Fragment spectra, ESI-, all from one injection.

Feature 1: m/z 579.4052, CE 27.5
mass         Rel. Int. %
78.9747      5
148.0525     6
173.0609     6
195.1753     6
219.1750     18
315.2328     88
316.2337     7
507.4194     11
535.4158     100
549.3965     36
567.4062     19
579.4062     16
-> Ion formula probably C37H55O5-. Estimated probability 0.73.
Possible structures for C37H56O5 [M-H]- (probability): C=C(C)C1CCC2(C(=O)O)CC3(C(=O)CC(C)(C)CC3=O)C3(C)C(CCC4C5(C)CCC(O)C(C)(C)C5CCC43C)C12: 13%; C=C(C)C1CCC2(C(=O)O)C1C1CCC3C4(C)CCC(O)C(C)(C)C4CCC3(C)C1(C)CC21C(=O)CC(C)(C)CC1=O: 5%; other: 82%
Peak formulas, by exact mass: m/z 579.4062 precursor; m/z 549.3965 C36H53O4- loss of CH2O; m/z 535.4158 C36H55O3- loss of CO2; m/z 507.4194 C35H55O2- loss of C2O3; m/z 315.2328 C21H31O2-; m/z 219.1750 C15H23O-; m/z 195.1753 C13H23O-; m/z 173.0609 C11H9O2-

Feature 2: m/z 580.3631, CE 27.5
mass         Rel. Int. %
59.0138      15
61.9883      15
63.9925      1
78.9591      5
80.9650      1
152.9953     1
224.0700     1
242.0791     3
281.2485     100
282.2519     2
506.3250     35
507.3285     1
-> Composition C28H55NO9P-; not identified further. Estimated probability 1.00.
Peak formulas, by exact mass: m/z 506.3250 C25H49NO7P- loss of C3H6O2; m/z 281.2485 C18H33O2-; m/z 78.9591 O3P-; m/z 59.0138 C2H3O2-

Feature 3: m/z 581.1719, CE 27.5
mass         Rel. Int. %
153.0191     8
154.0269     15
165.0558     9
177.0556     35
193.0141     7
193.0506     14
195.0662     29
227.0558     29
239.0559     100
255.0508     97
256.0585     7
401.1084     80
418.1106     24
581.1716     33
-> Composition C23H33O17-; not identified further. Estimated probability 0.99.
Peak formulas, by exact mass: m/z 581.1716 precursor; m/z 418.1106 C17H22O12-•; m/z 401.1084 C17H21O11-; m/z 255.0508 C11H11O7-; m/z 239.0559 C11H11O6-; m/z 227.0558 C10H11O6-; m/z 195.0662 C10H11O4-; m/z 193.0506 C10H9O4-; m/z 193.0141 C9H5O5-; m/z 177.0556 C10H9O3-; m/z 165.0558 C9H9O3-; m/z 154.0269 C7H6O4-•; m/z 153.0191 C7H5O4-

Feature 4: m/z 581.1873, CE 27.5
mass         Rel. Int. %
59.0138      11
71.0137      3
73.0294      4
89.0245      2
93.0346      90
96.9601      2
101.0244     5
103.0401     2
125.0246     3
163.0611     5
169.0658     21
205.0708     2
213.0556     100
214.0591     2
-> Ion C27H33O14-, likely [M+CH3COO]- of C25H30O12; structure open. Estimated probability 0.95.
Peak formulas, by exact mass: m/z 213.0556 C13H9O3-; m/z 169.0658 C12H9O-; m/z 163.0611 C6H11O5-; m/z 101.0244 C4H5O3-; m/z 93.0346 C6H5O-; m/z 73.0294 C3H5O2-; m/z 59.0138 C2H3O2-

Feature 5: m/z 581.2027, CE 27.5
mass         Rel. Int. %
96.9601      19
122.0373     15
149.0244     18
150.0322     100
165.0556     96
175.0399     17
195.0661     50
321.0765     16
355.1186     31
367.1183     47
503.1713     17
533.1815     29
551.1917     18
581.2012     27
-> Ion C31H33O11-, likely [M-H]- of C31H34O11; structure open. Estimated probability 0.99.
Possible structures for C31H34O11 [M-H]- (probability): buddlenol A, COc1cc(C(O)C(CO)Oc2c(OC)cc(C3Oc4c(OC)cc(C=CC=O)cc4C3CO)cc2OC)ccc1O: 44%; other: 56%
Peak formulas, by exact mass: m/z 581.2012 precursor; m/z 551.1917 C30H31O10- loss of CH2O; m/z 533.1815 C30H29O9- loss of CH4O2; m/z 503.1713 C29H27O8- loss of C2H6O3; m/z 367.1183 C21H19O6-; m/z 355.1186 C20H19O6-; m/z 321.0765 C19H13O5-; m/z 195.0661 C10H11O4-; m/z 175.0399 C10H7O3-; m/z 165.0556 C9H9O3-; m/z 150.0322 C8H6O3-•; m/z 149.0244 C8H5O3-; m/z 122.0373 C7H6O2-•

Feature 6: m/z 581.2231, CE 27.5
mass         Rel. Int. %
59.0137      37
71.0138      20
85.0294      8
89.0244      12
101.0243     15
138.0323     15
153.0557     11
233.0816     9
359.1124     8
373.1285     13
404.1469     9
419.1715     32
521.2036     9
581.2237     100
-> Composition C28H37O13-; not identified further. Estimated probability 1.00.
Peak formulas, by exact mass: m/z 581.2237 precursor; m/z 521.2036 C26H33O11- loss of C2H4O2; m/z 419.1715 C22H27O8-; m/z 404.1469 C21H24O8-•; m/z 373.1285 C20H21O7-; m/z 233.0816 C13H13O4-; m/z 153.0557 C8H9O3-; m/z 138.0323 C7H6O3-•; m/z 101.0243 C4H5O3-; m/z 89.0244 C3H5O3-; m/z 85.0294 C4H5O2-; m/z 71.0138 C3H3O2-; m/z 59.0137 C2H3O2-

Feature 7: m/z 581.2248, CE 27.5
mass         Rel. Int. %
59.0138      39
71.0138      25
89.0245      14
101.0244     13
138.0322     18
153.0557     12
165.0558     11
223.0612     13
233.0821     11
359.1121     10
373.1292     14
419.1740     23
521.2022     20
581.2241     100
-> Composition C28H37O13-; not identified further. Estimated probability 1.00.
Peak formulas, by exact mass: m/z 581.2241 precursor; m/z 521.2022 C26H33O11- loss of C2H4O2; m/z 373.1292 C20H21O7-; m/z 233.0821 C13H13O4-; m/z 223.0612 C11H11O5-; m/z 165.0558 C9H9O3-; m/z 153.0557 C8H9O3-; m/z 138.0322 C7H6O3-•; m/z 101.0244 C4H5O3-; m/z 89.0245 C3H5O3-; m/z 71.0138 C3H3O2-; m/z 59.0138 C2H3O2-

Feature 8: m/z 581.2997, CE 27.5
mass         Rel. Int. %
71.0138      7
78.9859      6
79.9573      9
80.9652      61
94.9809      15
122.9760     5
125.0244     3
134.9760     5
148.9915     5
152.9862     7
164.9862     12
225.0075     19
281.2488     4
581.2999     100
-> Ion C27H49O11S-, likely [M-H]- of C27H50O11S; structure open. Estimated probability 0.99.
Peak formulas, by exact mass: m/z 581.2999 precursor; m/z 281.2488 C18H33O2-; m/z 225.0075 C6H9O7S-; m/z 164.9862 C4H5O5S-; m/z 152.9862 C3H5O5S-; m/z 148.9915 C4H5O4S-; m/z 134.9760 C3H3O4S-; m/z 125.0244 C6H5O3-; m/z 122.9760 C2H3O4S-; m/z 94.9809 CH3O3S-; m/z 80.9652 HO3S-; m/z 78.9859 CH3O2S-; m/z 71.0138 C3H3O2-

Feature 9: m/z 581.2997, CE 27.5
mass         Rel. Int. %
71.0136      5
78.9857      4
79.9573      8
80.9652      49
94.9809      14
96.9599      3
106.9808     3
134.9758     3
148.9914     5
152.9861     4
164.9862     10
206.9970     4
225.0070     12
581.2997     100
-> Ion C27H49O11S-, likely [M-H]- of C27H50O11S; structure open. Estimated probability 0.99.
Peak formulas, by exact mass: m/z 581.2997 precursor; m/z 225.0070 C6H9O7S-; m/z 206.9970 C6H7O6S-; m/z 164.9862 C4H5O5S-; m/z 152.9861 C3H5O5S-; m/z 148.9914 C4H5O4S-; m/z 134.9758 C3H3O4S-; m/z 106.9808 C2H3O3S-; m/z 96.9599 HO4S-; m/z 94.9809 CH3O3S-; m/z 80.9652 HO3S-; m/z 78.9857 CH3O2S-; m/z 71.0136 C3H3O2-

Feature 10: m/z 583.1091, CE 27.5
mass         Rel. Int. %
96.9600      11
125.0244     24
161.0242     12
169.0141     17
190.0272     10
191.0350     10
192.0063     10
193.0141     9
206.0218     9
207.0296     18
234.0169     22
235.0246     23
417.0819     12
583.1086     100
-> Composition C28H23O14-; not identified further. Estimated probability 1.00.
Peak formulas, by exact mass: m/z 583.1086 precursor; m/z 417.0819 C20H17O10-; m/z 235.0246 C11H7O6-; m/z 234.0169 C11H6O6-•; m/z 207.0296 C10H7O5-; m/z 206.0218 C10H6O5-•; m/z 193.0141 C9H5O5-; m/z 191.0350 C10H7O4-; m/z 190.0272 C10H6O4-•; m/z 169.0141 C7H5O5-; m/z 161.0242 C9H5O3-; m/z 125.0244 C6H5O3-

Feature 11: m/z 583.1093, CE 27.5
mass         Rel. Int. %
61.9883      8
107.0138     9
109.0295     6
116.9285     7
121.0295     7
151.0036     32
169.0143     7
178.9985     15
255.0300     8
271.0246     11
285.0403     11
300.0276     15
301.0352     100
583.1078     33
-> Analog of 2''-O-Galloylquercitrin (CC1OC(Oc2c(-c3ccc(O)c(O)c3)oc3cc(O)cc(O)c3c2=O)C(OC(=O)c2cc(O)c(O)c(O)c2)C(O)C1O); mass difference -15.9949, -O. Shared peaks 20, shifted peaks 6. That gives C28H24O14 ([M-H]-). Likely change: one oxygen fewer (a deoxy form). Treat the relationship as a lead only.
Peak formulas, by exact mass: m/z 583.1078 precursor; m/z 301.0352 C15H9O7-; m/z 300.0276 C15H8O7-•; m/z 285.0403 C15H9O6-; m/z 169.0143 C7H5O5-; m/z 121.0295 C7H5O2-; m/z 109.0295 C6H5O2-

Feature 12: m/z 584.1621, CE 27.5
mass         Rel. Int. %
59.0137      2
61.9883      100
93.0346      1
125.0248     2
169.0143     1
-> Precursor ion composition C25H30NO15-; no structure assigned.

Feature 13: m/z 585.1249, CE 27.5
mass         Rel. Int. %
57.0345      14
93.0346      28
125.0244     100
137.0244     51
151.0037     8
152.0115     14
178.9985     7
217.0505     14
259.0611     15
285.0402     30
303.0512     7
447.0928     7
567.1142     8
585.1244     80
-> Ion C28H25O14-, likely [M-H]- of C28H26O14; structure open. Estimated probability 0.99.
Possible structures for C28H26O14 [M-H]- (probability): O=C(OCC1OC(Oc2cc(O)c3c(c2)OC(c2ccc(O)c(O)c2)C(O)C3=O)C(O)C(O)C1O)c1ccc(O)cc1 (in silico): 13%; O=C(OCC1OC(Oc2cc(C3Oc4cc(O)cc(O)c4C(=O)C3O)ccc2O)C(O)C(O)C1O)c1ccc(O)cc1 (in silico): 4%; other: 83%
Peak formulas, by exact mass: m/z 585.1244 precursor; m/z 567.1142 C28H23O13- loss of H2O; m/z 447.0928 C21H19O11-; m/z 303.0512 C15H11O7-; m/z 285.0402 C15H9O6-; m/z 259.0611 C14H11O5-; m/z 217.0505 C12H9O4-; m/z 152.0115 C7H4O4-•; m/z 137.0244 C7H5O3-; m/z 125.0244 C6H5O3-; m/z 93.0346 C6H5O-; m/z 57.0345 C3H5O-

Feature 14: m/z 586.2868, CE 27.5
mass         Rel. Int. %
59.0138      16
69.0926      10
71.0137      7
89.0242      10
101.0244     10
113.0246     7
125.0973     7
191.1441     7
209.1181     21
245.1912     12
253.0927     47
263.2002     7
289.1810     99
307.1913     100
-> Formula only (level 4): ion C28H44NO12-; adduct uncertain.
Peak formulas, by exact mass: m/z 307.1913 C18H27O4-; m/z 289.1810 C18H25O3-; m/z 253.0927 C9H17O8-; m/z 245.1912 C17H25O-; m/z 209.1181 C12H17O3-; m/z 191.1441 C13H19O-; m/z 125.0973 C8H13O-; m/z 113.0246 C5H5O3-; m/z 101.0244 C4H5O3-; m/z 89.0242 C3H5O3-; m/z 71.0137 C3H3O2-; m/z 59.0138 C2H3O2-

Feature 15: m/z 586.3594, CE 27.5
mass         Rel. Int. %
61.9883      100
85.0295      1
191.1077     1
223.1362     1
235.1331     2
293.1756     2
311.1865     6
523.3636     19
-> Precursor ion composition C30H52NO10-; no structure assigned.
Peak formulas, by exact mass: m/z 311.1865 C17H27O5-

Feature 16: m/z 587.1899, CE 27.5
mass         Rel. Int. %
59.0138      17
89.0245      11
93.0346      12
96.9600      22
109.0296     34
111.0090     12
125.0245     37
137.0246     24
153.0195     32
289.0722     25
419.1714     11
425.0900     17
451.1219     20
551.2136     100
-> Composition C27H36ClO12-; not identified further. Estimated probability 0.91.
Peak formulas, by exact mass: m/z 551.2136 C27H35O12- loss of HCl; m/z 419.1714 C22H27O8-; m/z 289.0722 C15H13O6-; m/z 153.0195 C7H5O4-; m/z 137.0246 C7H5O3-; m/z 125.0245 C6H5O3-; m/z 111.0090 C5H3O3-; m/z 109.0296 C6H5O2-; m/z 93.0346 C6H5O-; m/z 89.0245 C3H5O3-; m/z 59.0138 C2H3O2-

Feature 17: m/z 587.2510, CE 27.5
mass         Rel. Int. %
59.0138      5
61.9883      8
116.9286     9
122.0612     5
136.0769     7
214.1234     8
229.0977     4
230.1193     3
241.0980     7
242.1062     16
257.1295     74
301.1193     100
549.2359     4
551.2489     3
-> Ion C32H35N4O7-, likely [M-H]- of C32H36N4O7; structure open. Estimated probability 0.94.
Peak formulas, by exact mass: m/z 549.2359 C29H33N4O7- loss of C3H2; m/z 301.1193 C16H17N2O4-; m/z 257.1295 C15H17N2O2-; m/z 242.1062 C14H14N2O2-•; m/z 241.0980 C14H13N2O2-; m/z 229.0977 C13H13N2O2-; m/z 214.1234 C14H16NO-; m/z 136.0769 C8H10NO-; m/z 122.0612 C7H8NO-; m/z 59.0138 C2H3O2-

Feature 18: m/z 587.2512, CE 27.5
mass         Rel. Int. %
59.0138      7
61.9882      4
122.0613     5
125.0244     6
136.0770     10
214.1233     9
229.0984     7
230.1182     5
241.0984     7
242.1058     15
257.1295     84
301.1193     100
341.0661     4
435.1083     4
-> Ion C32H35N4O7-, likely [M-H]- of C32H36N4O7; structure open. Estimated probability 0.94.
Peak formulas, by exact mass: m/z 301.1193 C16H17N2O4-; m/z 257.1295 C15H17N2O2-; m/z 242.1058 C14H14N2O2-•; m/z 241.0984 C14H13N2O2-; m/z 230.1182 C14H16NO2-; m/z 229.0984 C13H13N2O2-; m/z 214.1233 C14H16NO-; m/z 136.0770 C8H10NO-; m/z 125.0244 C6H5O3-; m/z 122.0613 C7H8NO-; m/z 59.0138 C2H3O2-

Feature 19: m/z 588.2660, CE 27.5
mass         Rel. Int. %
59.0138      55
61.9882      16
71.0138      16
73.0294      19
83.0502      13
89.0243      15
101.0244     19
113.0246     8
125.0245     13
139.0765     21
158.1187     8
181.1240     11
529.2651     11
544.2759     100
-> Composition C27H42NO13-; not identified further. Estimated probability 0.97.
Peak formulas, by exact mass: m/z 544.2759 C26H42NO11- loss of CO2; m/z 529.2651 C26H41O11- loss of CHNO2; m/z 181.1240 C11H17O2-; m/z 158.1187 C8H16NO2-; m/z 139.0765 C8H11O2-; m/z 125.0245 C6H5O3-; m/z 113.0246 C5H5O3-; m/z 101.0244 C4H5O3-; m/z 89.0243 C3H5O3-; m/z 83.0502 C5H7O-; m/z 73.0294 C3H5O2-; m/z 71.0138 C3H3O2-; m/z 59.0138 C2H3O2-

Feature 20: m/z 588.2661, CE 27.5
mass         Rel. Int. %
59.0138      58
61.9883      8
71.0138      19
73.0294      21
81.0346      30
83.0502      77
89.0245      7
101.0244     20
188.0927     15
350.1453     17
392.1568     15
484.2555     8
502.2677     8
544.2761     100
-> Composition C27H42NO13-; not identified further. Estimated probability 0.97.
Peak formulas, by exact mass: m/z 544.2761 C26H42NO11- loss of CO2; m/z 502.2677 C24H40NO10- loss of C3H2O3; m/z 484.2555 C24H38NO9-; m/z 392.1568 C16H26NO10-; m/z 350.1453 C14H24NO9-; m/z 188.0927 C8H14NO4-; m/z 101.0244 C4H5O3-; m/z 89.0245 C3H5O3-; m/z 83.0502 C5H7O-; m/z 81.0346 C5H5O-; m/z 73.0294 C3H5O2-; m/z 71.0138 C3H3O2-; m/z 59.0138 C2H3O2-

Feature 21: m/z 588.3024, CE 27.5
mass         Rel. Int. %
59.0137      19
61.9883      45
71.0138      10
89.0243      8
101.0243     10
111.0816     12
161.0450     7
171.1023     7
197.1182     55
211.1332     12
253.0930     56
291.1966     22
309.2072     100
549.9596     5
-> Precursor ion composition C28H46NO12-; no structure assigned.
Peak formulas, by exact mass: m/z 309.2072 C18H29O4-; m/z 291.1966 C18H27O3-; m/z 253.0930 C9H17O8-; m/z 211.1332 C12H19O3-; m/z 197.1182 C11H17O3-; m/z 171.1023 C9H15O3-; m/z 161.0450 C6H9O5-; m/z 111.0816 C7H11O-; m/z 101.0243 C4H5O3-; m/z 89.0243 C3H5O3-; m/z 71.0138 C3H3O2-; m/z 59.0137 C2H3O2-

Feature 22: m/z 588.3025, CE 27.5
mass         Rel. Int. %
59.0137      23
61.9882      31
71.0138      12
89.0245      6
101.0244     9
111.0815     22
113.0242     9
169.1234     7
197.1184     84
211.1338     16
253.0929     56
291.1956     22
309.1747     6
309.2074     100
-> Level 4: C28H46NO12-.
Peak formulas, by exact mass: m/z 309.2074 C18H29O4-; m/z 253.0929 C9H17O8-; m/z 211.1338 C12H19O3-; m/z 197.1184 C11H17O3-; m/z 169.1234 C10H17O2-; m/z 113.0242 C5H5O3-; m/z 111.0815 C7H11O-; m/z 101.0244 C4H5O3-; m/z 89.0245 C3H5O3-; m/z 71.0138 C3H3O2-; m/z 59.0137 C2H3O2-

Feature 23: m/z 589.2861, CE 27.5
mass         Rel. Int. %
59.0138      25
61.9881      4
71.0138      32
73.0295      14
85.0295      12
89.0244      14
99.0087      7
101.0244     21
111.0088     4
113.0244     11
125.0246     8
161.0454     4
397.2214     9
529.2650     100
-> Composition C28H45O13-; not identified further. Estimated probability 0.99.
Peak formulas, by exact mass: m/z 529.2650 C26H41O11- loss of C2H4O2; m/z 161.0454 C6H9O5-; m/z 125.0246 C6H5O3-; m/z 113.0244 C5H5O3-; m/z 111.0088 C5H3O3-; m/z 101.0244 C4H5O3-; m/z 99.0087 C4H3O3-; m/z 89.0244 C3H5O3-; m/z 85.0295 C4H5O2-; m/z 73.0295 C3H5O2-; m/z 71.0138 C3H3O2-; m/z 59.0138 C2H3O2-

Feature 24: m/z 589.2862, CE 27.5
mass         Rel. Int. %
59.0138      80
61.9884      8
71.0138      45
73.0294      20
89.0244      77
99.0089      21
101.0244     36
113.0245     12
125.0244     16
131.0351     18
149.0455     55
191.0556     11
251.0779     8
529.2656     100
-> Composition C28H45O13-; not identified further. Estimated probability 0.99.
Peak formulas, by exact mass: m/z 529.2656 C26H41O11- loss of C2H4O2; m/z 251.0779 C9H15O8-; m/z 191.0556 C7H11O6-; m/z 149.0455 C5H9O5-; m/z 131.0351 C5H7O4-; m/z 125.0244 C6H5O3-; m/z 113.0245 C5H5O3-; m/z 101.0244 C4H5O3-; m/z 99.0089 C4H3O3-; m/z 89.0244 C3H5O3-; m/z 73.0294 C3H5O2-; m/z 71.0138 C3H3O2-; m/z 59.0138 C2H3O2-

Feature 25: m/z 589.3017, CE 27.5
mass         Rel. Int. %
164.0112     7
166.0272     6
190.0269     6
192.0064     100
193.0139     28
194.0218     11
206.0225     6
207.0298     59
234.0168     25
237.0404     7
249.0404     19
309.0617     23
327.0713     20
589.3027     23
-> Ion C32H45O10-, likely [M-H]- of C32H46O10; structure open. Estimated probability 0.98.
Possible structures for C32H46O10 [M-H]- (probability): CCCCCC=CCC=CCCCCCCCC(=O)OCC1OC2c3c(cc(O)c(OC)c3O)C(=O)OC2C(O)C1O (in silico): 18%; other: 82%
Peak formulas, by exact mass: m/z 589.3027 precursor; m/z 327.0713 C14H15O9-; m/z 309.0617 C14H13O8-; m/z 249.0404 C12H9O6-; m/z 237.0404 C11H9O6-; m/z 234.0168 C11H6O6-•; m/z 207.0298 C10H7O5-; m/z 194.0218 C9H6O5-•; m/z 193.0139 C9H5O5-

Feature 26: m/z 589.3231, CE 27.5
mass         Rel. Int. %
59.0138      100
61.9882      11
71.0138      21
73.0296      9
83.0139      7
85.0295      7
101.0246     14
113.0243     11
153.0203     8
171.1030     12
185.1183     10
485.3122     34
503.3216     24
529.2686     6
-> Composition C29H49O12-; not identified further. Estimated probability 0.90.
Peak formulas, by exact mass: m/z 503.3216 C26H47O9- loss of C3H2O3; m/z 485.3122 C26H45O8-; m/z 185.1183 C10H17O3-; m/z 171.1030 C9H15O3-; m/z 153.0203 C7H5O4-; m/z 113.0243 C5H5O3-; m/z 101.0246 C4H5O3-; m/z 85.0295 C4H5O2-; m/z 83.0139 C4H3O2-; m/z 73.0296 C3H5O2-; m/z 71.0138 C3H3O2-; m/z 59.0138 C2H3O2-

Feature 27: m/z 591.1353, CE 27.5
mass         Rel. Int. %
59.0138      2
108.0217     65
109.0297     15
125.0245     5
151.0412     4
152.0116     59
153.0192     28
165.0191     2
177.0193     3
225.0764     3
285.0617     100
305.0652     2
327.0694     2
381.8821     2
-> Ion formula probably C27H27O15-. Estimated probability 0.53.
Peak formulas, by exact mass: m/z 285.0617 C12H13O8-; m/z 153.0192 C7H5O4-; m/z 152.0116 C7H4O4-•; m/z 125.0245 C6H5O3-; m/z 109.0297 C6H5O2-; m/z 108.0217 C6H4O2-•

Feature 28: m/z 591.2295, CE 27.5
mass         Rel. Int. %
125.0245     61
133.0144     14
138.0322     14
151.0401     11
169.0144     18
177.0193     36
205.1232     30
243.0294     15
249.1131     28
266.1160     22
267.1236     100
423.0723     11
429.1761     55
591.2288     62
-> Ion formula probably C26H39O15-. Estimated probability 0.82.
Peak formulas, by exact mass: m/z 591.2288 precursor; m/z 429.1761 C20H29O10-; m/z 267.1236 C14H19O5-; m/z 266.1160 C14H18O5-•; m/z 249.1131 C14H17O4-; m/z 243.0294 C13H7O5-; m/z 205.1232 C13H17O2-; m/z 177.0193 C9H5O4-; m/z 169.0144 C7H5O5-; m/z 151.0401 C8H7O3-; m/z 138.0322 C7H6O3-•; m/z 133.0144 C4H5O5-; m/z 125.0245 C6H5O3-

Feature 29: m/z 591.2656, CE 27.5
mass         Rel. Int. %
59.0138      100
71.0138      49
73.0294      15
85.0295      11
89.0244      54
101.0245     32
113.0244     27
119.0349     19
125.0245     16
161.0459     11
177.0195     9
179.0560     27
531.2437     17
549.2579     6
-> Composition C27H43O14-; not identified further. Estimated probability 1.00.
Peak formulas, by exact mass: m/z 531.2437 C25H39O12- loss of C2H4O2; m/z 179.0560 C6H11O6-; m/z 177.0195 C9H5O4-; m/z 161.0459 C6H9O5-; m/z 125.0245 C6H5O3-; m/z 119.0349 C4H7O4-; m/z 113.0244 C5H5O3-; m/z 101.0245 C4H5O3-; m/z 89.0244 C3H5O3-; m/z 85.0295 C4H5O2-; m/z 73.0294 C3H5O2-; m/z 71.0138 C3H3O2-; m/z 59.0138 C2H3O2-

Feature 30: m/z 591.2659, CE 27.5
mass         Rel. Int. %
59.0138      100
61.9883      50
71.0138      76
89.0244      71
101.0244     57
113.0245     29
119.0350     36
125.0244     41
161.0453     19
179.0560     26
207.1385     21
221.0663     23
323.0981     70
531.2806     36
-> Composition C27H43O14-; not identified further. Estimated probability 1.00.
Peak formulas, by exact mass: m/z 323.0981 C12H19O10-; m/z 221.0663 C8H13O7-; m/z 207.1385 C13H19O2-; m/z 179.0560 C6H11O6-; m/z 161.0453 C6H9O5-; m/z 125.0244 C6H5O3-; m/z 119.0350 C4H7O4-; m/z 113.0245 C5H5O3-; m/z 101.0244 C4H5O3-; m/z 89.0244 C3H5O3-; m/z 71.0138 C3H3O2-; m/z 59.0138 C2H3O2-

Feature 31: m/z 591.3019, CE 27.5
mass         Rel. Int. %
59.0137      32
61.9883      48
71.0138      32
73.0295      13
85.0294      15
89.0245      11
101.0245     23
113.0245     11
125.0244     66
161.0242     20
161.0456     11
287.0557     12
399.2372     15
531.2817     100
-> Composition C28H47O13-; not identified further. Estimated probability 0.99.
Peak formulas, by exact mass: m/z 531.2817 C26H43O11- loss of C2H4O2; m/z 287.0557 C15H11O6-; m/z 161.0456 C6H9O5-; m/z 161.0242 C9H5O3-; m/z 125.0244 C6H5O3-; m/z 113.0245 C5H5O3-; m/z 101.0245 C4H5O3-; m/z 89.0245 C3H5O3-; m/z 85.0294 C4H5O2-; m/z 73.0295 C3H5O2-; m/z 71.0138 C3H3O2-; m/z 59.0137 C2H3O2-

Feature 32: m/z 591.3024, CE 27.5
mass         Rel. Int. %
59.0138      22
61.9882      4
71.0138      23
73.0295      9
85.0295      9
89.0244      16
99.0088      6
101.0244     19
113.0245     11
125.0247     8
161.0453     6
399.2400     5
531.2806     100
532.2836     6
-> Composition C28H47O13-; not identified further. Estimated probability 0.99.
Peak formulas, by exact mass: m/z 531.2806 C26H43O11- loss of C2H4O2; m/z 399.2400 C21H35O7-; m/z 161.0453 C6H9O5-; m/z 125.0247 C6H5O3-; m/z 113.0245 C5H5O3-; m/z 101.0244 C4H5O3-; m/z 99.0088 C4H3O3-; m/z 89.0244 C3H5O3-; m/z 85.0295 C4H5O2-; m/z 73.0295 C3H5O2-; m/z 71.0138 C3H3O2-; m/z 59.0138 C2H3O2-

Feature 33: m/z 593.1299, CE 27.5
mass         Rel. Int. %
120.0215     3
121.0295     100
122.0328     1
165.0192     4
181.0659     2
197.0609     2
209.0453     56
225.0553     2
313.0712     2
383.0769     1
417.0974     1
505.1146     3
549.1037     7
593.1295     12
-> Ion C30H25O13-, likely [M-H]- of C30H26O13; structure open. Estimated probability 0.93.
Possible structures for C30H26O13 [M-H]- (probability): O=C(O)c1ccc(C(=O)OCCOC(=O)c2ccc(C(=O)OCCOC(=O)c3ccc(C(=O)OCCO)cc3)cc2)cc1: 29%; other: 71%
Peak formulas, by exact mass: m/z 593.1295 precursor; m/z 549.1037 C28H21O12- loss of C2H4O; m/z 209.0453 C10H9O5-; m/z 121.0295 C7H5O2-

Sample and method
Study organism: Ardisia japonica
Instrument: Q Exactive
Data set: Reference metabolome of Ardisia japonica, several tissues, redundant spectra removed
